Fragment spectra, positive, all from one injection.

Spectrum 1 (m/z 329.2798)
254.2481 100 C16H32NO+ loss of C2H5NO2
255.2556 14
312.2538 22 C18H34NO3+ loss of NH3
313.2556 5
Result: Likely formula C18H36N2O3 ([M+H]+, ion C18H37N2O3+). Confidence 0.98. RT 6.8 min.
Candidates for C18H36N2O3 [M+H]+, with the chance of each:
2-[2-(tetradecanoylamino)ethylamino]acetic acid, CCCCCCCCCCCCCC(=O)NCCNCC(=O)O: 0.37
other: 0.63

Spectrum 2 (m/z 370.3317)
283.2658 5 C18H35O2+ loss of C4H9NO
309.2795 5 C20H37O2+ loss of C2H7NO
310.3103 100 C20H40NO+ loss of C2H4O2
311.3123 25
312.3150 4
354.3353 14
355.3420 5
370.3333 3 precursor
Result: Likely formula C22H43NO3 ([M+H]+, ion C22H44NO3+). Confidence 0.93. RT 8.2 min.

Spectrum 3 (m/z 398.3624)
283.2612 4 C18H35O2+ loss of C6H13NO
309.2792 100 C20H37O2+ loss of C4H11NO
310.2825 25
398.3666 14 precursor
Result: Composition C24H48NO3+; not identified further. Confidence 0.99. RT 8.5 min.

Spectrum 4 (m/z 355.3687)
309.3264 4
324.3265 100 C21H42NO+ loss of CH5N
325.3296 21
326.3317 4
338.3406 14 C22H44NO+ loss of NH3
339.3447 3
353.3526 70
355.3666 10 precursor
Result: Likely formula C22H46N2O ([M+H]+, ion C22H47N2O+). Confidence 0.97. RT 8.5 min.
Candidates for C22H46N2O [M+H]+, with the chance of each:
N-[3-(methylamino)propyl]octadecanamide, CCCCCCCCCCCCCCCCCC(=O)NCCCNC: 0.13
CCCCCCCCCCCCCCCCCC(=O)N(C)CCCN (in silico): 0.03
other: 0.84

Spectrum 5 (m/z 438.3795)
133.0859 100
134.0883 11
151.0966 29 C6H15O4+
177.1126 39
183.2120 9 C13H27+
195.1223 21 C8H19O5+
221.1363 8
227.2423 8
230.1506 9
239.1493 99 C10H23O6+ loss of C13H29N
240.1550 22
377.3265 8 C21H45O5+ loss of C2H7NO
421.3527 15 C23H49O6+ loss of NH3
422.3549 11
Result: Likely formula C23H48O6 ([M+NH4]+, ion C23H52NO6+). Confidence 0.96. RT 9.2 min.
Candidates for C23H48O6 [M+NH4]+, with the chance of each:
2-[2-[2-[2-(2-tridecoxyethoxy)ethoxy]ethoxy]ethoxy]ethanol, CCCCCCCCCCCCCOCCOCCOCCOCCOCCO: 0.21
other: 0.79

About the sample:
Study organism: Homo sapiens
Acquired on: maXis
This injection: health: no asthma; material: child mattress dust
Data set: Mattress Dust
